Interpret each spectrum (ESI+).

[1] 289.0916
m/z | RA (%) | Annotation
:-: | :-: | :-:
97.028 | 5.8 | C5H5O2+
99.043 | 13.5 | C5H7O2+
109.027 | 37.0 | C6H5O2+
127.038 | 100.0 | C6H7O3+
128.043 | 6.3 | 
-> The ion is C12H17O8+. RT 0.3 min.

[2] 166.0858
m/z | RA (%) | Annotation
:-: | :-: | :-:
84.960 | 8.0 | 
91.055 | 6.1 | 
93.064 | 4.8 | 
103.054 | 86.4 | C8H7+
105.044 | 22.8 | 
120.080 | 100.0 | C8H10N+ phenylalanine immonium
121.086 | 9.2 | 
-> Best structure, with high confidence: Phenylalanine, NC(Cc1ccccc1)C(=O)O (C9H11NO2, [M+H]+). Class: Carboxylic acids and derivatives. RT 0.5 min.
Structure candidates for C9H11NO2 [M+H]+, most likely first: Phenylalanine, NC(Cc1ccccc1)C(=O)O (0.92); other (0.08)

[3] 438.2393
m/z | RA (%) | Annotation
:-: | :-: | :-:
119.050 | 5.8 | 
147.043 | 100.0 | C9H7O2+ coumaroyl acylium
148.047 | 8.1 | 
203.116 | 6.1 | C12H15N2O+
204.102 | 67.2 | C12H14NO2+
205.105 | 11.9 | 
221.128 | 9.1 | C12H17N2O2+
249.112 | 10.4 | 
275.175 | 23.3 | C16H23N2O2+
276.179 | 4.6 | 
292.202 | 53.6 | 
293.205 | 9.0 | 
438.237 | 9.1 | C25H32N3O4+ (precursor)
-> Dicoumaroyl Spermidine, C25H31N3O4, [M+H]+, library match (level 2). SMILES O=C(C=Cc1ccc(O)cc1)NCCCCNCCCNC(=O)C=Cc1ccc(O)cc1 Regioisomers cannot be ruled out by MS2. RT 3.8 min.

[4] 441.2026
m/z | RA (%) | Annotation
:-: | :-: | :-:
145.028 | 42.2 | C9H5O2+
149.060 | 7.9 | C9H9O2+
177.054 | 100.0 | C10H9O3+
178.057 | 6.7 | 
265.154 | 10.6 | C14H21N2O3+
-> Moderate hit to Diferuloyl putrescine, COc1cc(C=CC(=O)NCCCCNC(=O)C=Cc2ccc(O)c(OC)c2)ccc1O; C24H28N2O6 as [M+H]+. The formula is firmer than the structure. RT 4.6 min.

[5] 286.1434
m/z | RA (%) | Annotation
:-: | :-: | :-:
115.054 | 22.5 | C9H7+
135.043 | 34.0 | C8H7O2+
143.048 | 29.8 | C10H7O+
171.042 | 20.0 | C11H7O2+
172.046 | 4.9 | 
173.060 | 11.1 | C11H9O2+
201.054 | 100.0 | C12H9O3+
202.058 | 12.4 | 
286.144 | 15.6 | C17H20NO3+ (precursor)
-> C17H19NO3, seen as [M+H]+. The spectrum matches Piperine, O=C(C=CC=Cc1ccc2c(c1)OCO2)N1CCCCC1 (MSI level 2). Regioisomers cannot be ruled out by MS2. RT 6.0 min.

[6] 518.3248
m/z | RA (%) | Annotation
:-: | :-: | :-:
104.106 | 20.8 | C5H14NO+
124.999 | 6.7 | C2H6O4P+
184.073 | 100.0 | C5H15NO4P+
185.076 | 4.9 | 
518.325 | 19.2 | C26H49NO7P+ (precursor)
-> LPC 18:3, C26H48NO7P, [M+H]+; lysophosphatidylcholine by its class-specific fragments. RT 6.5 min.

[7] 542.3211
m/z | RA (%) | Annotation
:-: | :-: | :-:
86.096 | 4.1 | C5H12N+
104.106 | 38.4 | C5H14NO+
146.980 | 14.2 | 
184.072 | 7.6 | 
337.206 | 4.5 | 
337.275 | 15.3 | C24H35N+•
473.198 | 6.5 | 
483.248 | 100.0 | C23H41NaO7P+
484.251 | 27.3 | 
485.255 | 4.6 | 
502.329 | 6.4 | C26H49NO6P+
542.322 | 18.4 | 
-> Ion C26H50NNaO7P+, likely [M+Na]+ of C26H50NO7P; structure open. Class: Glycerophospholipids. RT 6.8 min.

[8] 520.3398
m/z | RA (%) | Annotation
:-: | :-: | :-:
86.096 | 4.2 | C5H12N+
104.106 | 21.9 | C5H14NO+
124.999 | 7.0 | C2H6O4P+
184.073 | 100.0 | C5H15NO4P+
185.076 | 6.4 | 
520.340 | 18.4 | C26H51NO7P+ (precursor)
-> Fragments are those of a lysophosphatidylcholine. Mass fits LPC 18:2, C26H50NO7P, as [M+H]+. RT 6.8 min.

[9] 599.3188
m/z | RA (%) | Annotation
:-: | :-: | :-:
155.010 | 12.0 | C3H8O5P+
265.250 | 4.6 | C18H33O+
335.073 | 4.1 | C9H20O11P+
339.288 | 100.0 | C21H39O3+
340.294 | 20.8 | 
-> Ion C27H52O12P+, likely [M+H]+ of C27H51O12P; structure open. Class: Glycerophospholipids. RT 7.0 min.

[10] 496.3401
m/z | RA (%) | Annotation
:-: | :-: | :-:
86.096 | 4.4 | C5H12N+
104.106 | 20.5 | C5H14NO+
124.998 | 6.8 | C2H6O4P+
184.073 | 100.0 | C5H15NO4P+
185.076 | 6.6 | 
313.273 | 5.3 | C19H37O3+
478.328 | 4.3 | C24H49NO6P+
496.340 | 19.1 | C24H51NO7P+ (precursor)
-> Fragments are those of a lysophosphatidylcholine. Mass fits LPC 16:0, C24H50NO7P, as [M+H]+. Branching and the place of the chain on the backbone are not determined. RT 7.0 min.

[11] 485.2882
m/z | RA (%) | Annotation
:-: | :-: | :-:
98.984 | 5.1 | 
155.009 | 13.3 | C3H8O5P+
239.237 | 5.0 | C16H31O+
313.273 | 100.0 | C19H37O3+
314.278 | 26.2 | 
-> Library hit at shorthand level: LPG 16:0 | C22H45O9P | [M+H]+. (lysophosphatidylglycerol). RT 7.1 min.

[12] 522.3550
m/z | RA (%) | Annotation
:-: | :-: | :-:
104.106 | 20.3 | C5H14NO+
124.999 | 5.5 | C2H6O4P+
184.073 | 100.0 | C5H15NO4P+
185.076 | 6.6 | 
339.289 | 4.2 | C21H39O3+
504.345 | 4.6 | C26H51NO6P+
522.355 | 25.5 | C26H53NO7P+ (precursor)
-> Lipid: LPC 18:1 (C26H52NO7P, [M+H]+). RT 7.2 min.

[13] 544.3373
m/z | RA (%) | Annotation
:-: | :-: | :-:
104.106 | 27.2 | C5H14NO+
146.979 | 14.1 | 
164.991 | 5.3 | C2H7NaO5P+
339.221 | 4.0 | 
339.289 | 17.8 | C21H39O3+
441.233 | 4.5 | C21H39NaO6P+
485.262 | 100.0 | C23H43NaO7P+
486.264 | 17.4 | 
487.266 | 4.9 | 
544.333 | 8.7 | C26H52NNaO7P+ (precursor)
-> Ion C26H52NNaO7P+, likely [M+Na]+ of C26H52NO7P; structure open. Class: Glycerophospholipids. RT 7.2 min.

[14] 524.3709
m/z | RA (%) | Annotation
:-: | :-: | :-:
86.096 | 4.1 | C5H12N+
104.106 | 21.7 | C5H14NO+
124.998 | 6.5 | C2H6O4P+
184.072 | 100.0 | C5H15NO4P+
185.076 | 5.0 | 
341.304 | 4.4 | C21H41O3+
506.359 | 6.6 | C26H53NO6P+
524.370 | 24.5 | C26H55NO7P+ (precursor)
-> Lipid: LPC 18:0 (C26H54NO7P, [M+H]+). Branching and the place of the chain on the backbone are not determined. RT 7.7 min.

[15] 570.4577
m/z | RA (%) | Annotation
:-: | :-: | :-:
89.057 | 42.6 | 
133.085 | 100.0 | C6H13O3+
134.085 | 8.4 | 
177.111 | 34.7 | C8H17O4+
221.139 | 17.3 | C13H19NO2+•
283.176 | 8.4 | 
284.179 | 6.6 | 
327.203 | 15.3 | 
371.226 | 90.8 | C16H35O9+
372.232 | 11.1 | 
-> Ion C29H64NO9+, likely [M+NH4]+ of C29H60O9; structure open. Class: Organooxygen compounds. RT 8.1 min.
Structure candidates for C29H60O9 [M+NH4]+, most likely first: CCCCCCCCCCCC(C)OCCOCCOCCOCCOCCOCCOCCOCCO (0.26); CCCCCCCCCCCCCOCCOCCOCCOCCOCCOCCOCCOCCO (0.14); CCCCCCCCCCC(CC)OCCOCCOCCOCCOCCOCCOCCOCCO (in silico) (0.04); CCCCCCC(CCCCCC)OCCOCCOCCOCCOCCOCCOCCOCCO (in silico) (0.03); other (0.53)

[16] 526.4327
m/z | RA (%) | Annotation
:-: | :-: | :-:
89.059 | 33.8 | 
133.085 | 100.0 | 
134.089 | 9.2 | 
177.111 | 30.1 | 
195.122 | 4.9 | C8H19O5+
239.148 | 5.5 | C10H23O6+
263.126 | 5.4 | 
283.174 | 6.0 | C12H27O7+
327.201 | 53.0 | C14H31O8+
328.200 | 6.3 | 
337.205 | 9.4 | 
506.362 | 6.3 | 
523.600 | 14.7 | 
-> Ion C27H60NO8+, likely [M+NH4]+ of C27H56O8; structure open. Class: Organooxygen compounds. RT 8.1 min.
Structure candidates for C27H56O8 [M+NH4]+, most likely first: CCCCCCCCCCCCCOCCOCCOCCOCCOCCOCCOCCO (0.19); CCCCCCCCCCCC(C)OCCOCCOCCOCCOCCOCCOCCO (in silico) (0.10); other (0.71)

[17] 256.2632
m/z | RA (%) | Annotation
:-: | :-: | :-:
69.071 | 3.4 | 
70.065 | 4.7 | C4H8N+
81.071 | 2.1 | 
83.085 | 5.3 | C6H11+
84.080 | 16.8 | C5H10N+
85.081 | 1.7 | 
97.101 | 1.8 | C7H13+
98.097 | 5.0 | C6H12N+
182.188 | 1.8 | 
224.236 | 1.9 | C15H30N+
238.252 | 20.9 | C16H32N+
239.256 | 4.5 | 
256.263 | 100.0 | C16H34NO+ (precursor)
-> The ion is C16H34NO+. RT 9.3 min.

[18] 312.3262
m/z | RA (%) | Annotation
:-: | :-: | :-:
71.050 | 1.1 | C4H7O+
88.075 | 12.2 | C4H10NO+
242.286 | 1.6 | 
310.311 | 2.5 | 
312.326 | 100.0 | C20H42NO+ (precursor)
-> Ion C20H42NO+, likely [M+H]+ of C20H41NO; structure open. RT 9.4 min.
Structure candidates for C20H41NO [M+H]+, most likely first: N-hexadecylbutanamide, CCCCCCCCCCCCCCCCNC(=O)CCC (0.15); N-hexadecyl-2-methylpropanamide, CCCCCCCCCCCCCCCCNC(=O)C(C)C (0.06); 4-hexadecylmorpholine, CCCCCCCCCCCCCCCCN1CCOCC1 (0.04); other (0.75)

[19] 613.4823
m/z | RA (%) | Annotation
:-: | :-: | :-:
109.101 | 10.6 | C8H13+
119.085 | 9.6 | C9H11+
121.101 | 12.2 | C9H13+
133.100 | 10.1 | C10H13+
145.101 | 13.8 | C11H13+
173.132 | 9.0 | C13H17+
259.204 | 15.9 | C18H27O+
261.220 | 21.3 | C18H29O+
333.244 | 12.1 | 
335.257 | 41.3 | C21H35O3+
336.260 | 9.4 | 
337.276 | 13.5 | 
595.476 | 19.8 | 
613.482 | 100.0 | C39H65O5+ (precursor)
-> Ion C39H65O5+, likely [M+H]+ of C39H64O5; structure open. Class: Glycerolipids. RT 9.6 min.

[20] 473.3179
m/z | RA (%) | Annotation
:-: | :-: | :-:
249.067 | 18.0 | C13H14O3P+
305.130 | 46.1 | C17H22O3P+
306.132 | 10.4 | 
361.193 | 100.0 | C21H30O3P+
362.196 | 22.1 | 
417.256 | 22.3 | 
418.259 | 6.7 | 
473.318 | 4.3 | C29H46O3P+ (precursor)
-> Ion C29H46O3P+, likely [M+H]+ of C29H45O3P; structure open. Class: Benzene and substituted derivatives. RT 9.8 min.
Structure candidates for C29H45O3P [M+H]+, most likely first: CC(C)(C)c1ccc(OP(C)(=O)Oc2ccc(C(C)(C)C)cc2C(C)(C)C)c(C(C)(C)C)c1 (0.25); bis(2,4-ditert-butylphenyl) methyl phosphite, COP(Oc1ccc(C(C)(C)C)cc1C(C)(C)C)Oc1ccc(C(C)(C)C)cc1C(C)(C)C (0.14); Cc1cc(C(C)(C)C)c(OP(O)Oc2ccc(C(C)(C)C)cc2C(C)(C)C)c(C(C)(C)C)c1 (0.11); other (0.50)

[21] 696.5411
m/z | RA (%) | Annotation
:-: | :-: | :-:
245.228 | 5.0 | 
250.250 | 6.8 | C17H32N+
262.252 | 100.0 | C18H32N+
263.256 | 16.5 | 
280.262 | 5.4 | C18H34NO+
397.330 | 5.1 | C24H45O4+
504.476 | 6.7 | C33H62NO2+
516.477 | 17.8 | C34H62NO2+
517.479 | 8.9 | C31H65O5+
518.491 | 7.6 | C34H64NO2+
534.491 | 5.2 | 
597.494 | 6.4 | 
599.497 | 5.8 | C39H67O4+
696.543 | 7.3 | C40H74NO8+ (precursor)
-> Ion C40H74NO8+, likely [M+H]+ of C40H73NO8; structure open. RT 10.0 min.

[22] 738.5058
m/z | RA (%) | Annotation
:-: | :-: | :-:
184.073 | 11.7 | C5H15NO4P+
261.223 | 4.7 | 
263.236 | 4.4 | C18H31O+
337.273 | 5.1 | C21H37O3+
597.487 | 100.0 | C39H65O4+
598.488 | 41.7 | 
599.496 | 11.8 | 
-> The ion is C41H73NO8P+. Class: Glycerophospholipids. RT 10.1 min.

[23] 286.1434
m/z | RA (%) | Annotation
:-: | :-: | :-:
115.053 | 18.4 | C9H7+
116.971 | 15.2 | 
135.043 | 47.3 | C8H7O2+
143.048 | 27.7 | C10H7O+
171.043 | 22.1 | C11H7O2+
192.873 | 11.8 | 
201.053 | 100.0 | C12H9O3+
202.059 | 21.9 | 
210.885 | 12.8 | 
228.895 | 20.1 | 
230.890 | 13.1 | 
233.900 | 14.1 | 
238.875 | 20.0 | 
286.145 | 8.9 | C17H20NO3+ (precursor)
-> The ion is C17H20NO3+. Class: Benzodioxoles. RT 10.7 min.

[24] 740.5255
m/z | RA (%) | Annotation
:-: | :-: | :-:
123.116 | 4.5 | C9H15+
184.072 | 24.0 | C5H15NO4P+
263.237 | 12.3 | C18H31O+
306.281 | 6.1 | 
337.272 | 4.6 | C21H37O3+
599.503 | 100.0 | C39H67O4+
600.506 | 43.7 | 
601.508 | 7.5 | 
-> The ion is C41H75NO8P+. Class: Glycerophospholipids. RT 10.8 min.

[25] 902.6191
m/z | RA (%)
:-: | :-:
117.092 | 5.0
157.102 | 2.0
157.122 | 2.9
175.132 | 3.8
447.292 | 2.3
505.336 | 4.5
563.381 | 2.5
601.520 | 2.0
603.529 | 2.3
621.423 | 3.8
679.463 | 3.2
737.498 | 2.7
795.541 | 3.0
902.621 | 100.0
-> No annotation. RT 11.0 min.

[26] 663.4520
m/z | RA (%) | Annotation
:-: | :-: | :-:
383.140 | 5.8 | C22H24O4P+
439.205 | 33.5 | 
440.205 | 10.1 | 
495.265 | 100.0 | C30H40O4P+
496.268 | 35.4 | 
497.270 | 4.5 | 
551.326 | 68.6 | C34H48O4P+
552.332 | 29.5 | 
553.336 | 4.1 | 
607.391 | 42.1 | C38H56O4P+
608.393 | 17.8 | 
609.398 | 4.5 | 
663.452 | 17.9 | C42H64O4P+ (precursor)
-> [M+H]+, C42H63O4P, CC(C)(C)c1ccc(OP(=O)(Oc2ccc(C(C)(C)C)cc2C(C)(C)C)Oc2ccc(C(C)(C)C)cc2C(C)(C)C)c(C(C)(C)C)c1, Tris(2,4-di-tert-butylphenyl)phosphate [level 2]. RT 11.8 min.

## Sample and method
Source given for the study: food metagenome
Mass spectrometer: maXis
Material: food and beverage
Extract: ethanol
Method: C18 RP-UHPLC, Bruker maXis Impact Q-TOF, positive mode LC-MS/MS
Study: Global Foodomics dataset 3500
Keywords: food
Repository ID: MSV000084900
